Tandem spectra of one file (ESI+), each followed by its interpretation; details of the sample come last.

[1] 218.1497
84.0814 100 C5H10N+
129.1024 43 C6H13N2O+ loss of C3H7NO2
130.0864 31 C6H12NO2+ loss of C3H8N2O
147.1128 31 C6H15N2O2+ loss of C3H5NO
218.1499 21 C9H20N3O3+ precursor
201.1233 10 C9H17N2O3+ loss of NH3
84.9603 8
200.1403 4
101.1078 4
194.9825 3
155.1178 2
183.1129 2
102.9706 2
-> The ion is C9H20N3O3+. Likely class: Carboxylic acids and derivatives. RT 0.9 min.

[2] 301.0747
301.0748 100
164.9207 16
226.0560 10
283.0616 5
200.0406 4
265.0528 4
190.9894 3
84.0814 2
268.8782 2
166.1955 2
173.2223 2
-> Not annotated. RT 0.9 min.

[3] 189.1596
84.0813 100 C5H10N+
130.0863 64 C6H12NO2+ loss of C3H9N
189.1597 34 C9H21N2O2+ precursor
144.1383 3
-> The ion is C9H21N2O2+. Likely class: Carboxylic acids and derivatives. RT 0.9 min.

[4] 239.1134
239.1146 100 C10H15N4O3+ precursor
124.0871 85 C6H10N3+
168.0769 69 C7H10N3O2+ loss of C3H5NO
84.0814 45 C5H10N+
95.0609 31 C5H7N2+
110.0715 22 C5H8N3+
211.1192 21 C9H15N4O2+ loss of CO
195.0880 14 C8H11N4O2+ loss of C2H4O
128.0707 12 C6H10NO2+
107.0607 11 C6H7N2+
130.0864 11 C6H12NO2+
70.0659 10 C4H8N+
85.0847 9
110.0602 9 C6H8NO+
83.0610 8 C4H7N2+
122.0715 8 C6H8N3+
177.1138 8 C9H13N4+ loss of CH2O3
74.0608 8 C3H8NO+
-> Ion formula probably C10H15N4O3+. RT 1.0 min.

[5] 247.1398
247.1398 100 C9H19N4O4+ precursor
128.0708 59 C6H10NO2+
84.0813 35 C5H10N+
142.0863 33 C7H12NO2+
70.0658 29 C4H8N+
130.0975 25 C5H12N3O+
188.0917 23 C8H14NO4+ loss of CH5N3
114.1028 14 C5H12N3+
158.0924 13 C6H12N3O2+ loss of C3H7NO2
230.1134 11 C9H16N3O4+ loss of NH3
100.0761 11 C5H10NO+
72.0814 10 C4H10N+
144.1019 9 C7H14NO2+
112.0872 9 C5H10N3+
116.0708 7 C5H10NO2+
175.1190 6 C6H15N4O2+ loss of C3H4O2
97.0764 6 C5H9N2+
229.1299 4 C9H17N4O3+ loss of H2O
-> C9H19N4O4+; most likely C9H18N4O4 as [M+H]+. No structure assigned. Likely class: Carboxylic acids and derivatives. RT 1.0 min.

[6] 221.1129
74.0607 100 C3H8NO+
114.0552 49 C5H8NO2+
144.0655 34 C6H10NO3+ loss of C2H7NO2
120.0657 34 C4H10NO3+
203.1026 27 C8H15N2O4+ loss of H2O
158.0812 22 C7H12NO3+ loss of CH5NO2
204.0867 16 C8H14NO5+ loss of NH3
86.0606 13 C4H8NO+
102.0553 12 C4H8NO2+
143.0815 11 C6H11N2O2+ loss of C2H6O3
113.0712 11 C5H9N2O+
159.0764 9 C6H11N2O3+ loss of C2H6O2
221.1136 9 C8H17N2O5+ precursor
70.0658 8 C4H8N+
130.0499 7 C5H8NO3+ loss of C3H9NO2
98.0604 6 C5H8NO+
185.0921 6 C8H13N2O3+ loss of 2 H2O
84.0449 5 C4H6NO+
-> C8H17N2O5+; most likely C8H16N2O5 as [M+H]+. No structure assigned. Likely class: Carboxylic acids and derivatives. RT 1.1 min.

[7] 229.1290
70.0658 100 C4H8N+
229.1311 53 C9H17N4O3+ precursor
114.0665 41 C4H8N3O+
116.0709 36 C5H10NO2+
166.0975 27 C8H12N3O+ loss of CH5NO2
84.0813 10
212.1030 8 C9H14N3O3+ loss of NH3
184.1081 7 C8H14N3O2+ loss of CH3NO
72.0815 5
170.0811 5
129.1024 4
86.0718 4 C3H8N3+
169.0972 3
130.1060 3
138.1026 3
211.1223 3
84.0449 3
89.0424 2
-> Level 3: C9H16N4O3 | [M+H]+ | N(delta)-(5-Methyl-4-oxo-2-imidazolin-2-yl)ornithine or isomer | CC1N=C(NCCCC(N)C(=O)O)NC1=O Ambiguous: Cc1[nH]c(NCCCC(N)C(=O)O)nc1O fits too. Compound class: Organic acids and derivatives > Carboxylic acids and derivatives. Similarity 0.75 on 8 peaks. RT 1.1 min.

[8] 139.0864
139.0866 100 C7H11N2O+ precursor
121.0762 34 C7H9N2+ loss of H2O
93.0452 18 C5H5N2+ loss of C2H6O
110.0842 12
109.0764 10 C6H9N2+ loss of CH2O
95.0608 7 C5H7N2+ loss of C2H4O
111.0557 6 C5H7N2O+ loss of C2H4
84.0814 6 C5H10N+ loss of C2HNO
70.0658 5 C4H8N+ loss of C3H3NO
97.0765 4 C5H9N2+ loss of C2H2O
111.0920 4 C6H11N2+ loss of CO
80.0500 4 C5H6N+ loss of C2H5NO
96.0199 3
94.0656 3 C6H8N+ loss of CH3NO
83.0609 2 C4H7N2+ loss of C3H4O
98.0604 2 C5H8NO+ loss of C2H3N
108.0685 2
96.0689 2
-> The ion is C7H11N2O+. RT 1.1 min.

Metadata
Species: Streptomyces clavuligerus
MS platform: Q Exactive
Study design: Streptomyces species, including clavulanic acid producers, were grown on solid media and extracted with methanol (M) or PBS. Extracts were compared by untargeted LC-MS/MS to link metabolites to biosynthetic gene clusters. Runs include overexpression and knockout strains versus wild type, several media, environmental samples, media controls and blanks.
Run details: extract: methanol; genotype: nocE overexpression
Dataset: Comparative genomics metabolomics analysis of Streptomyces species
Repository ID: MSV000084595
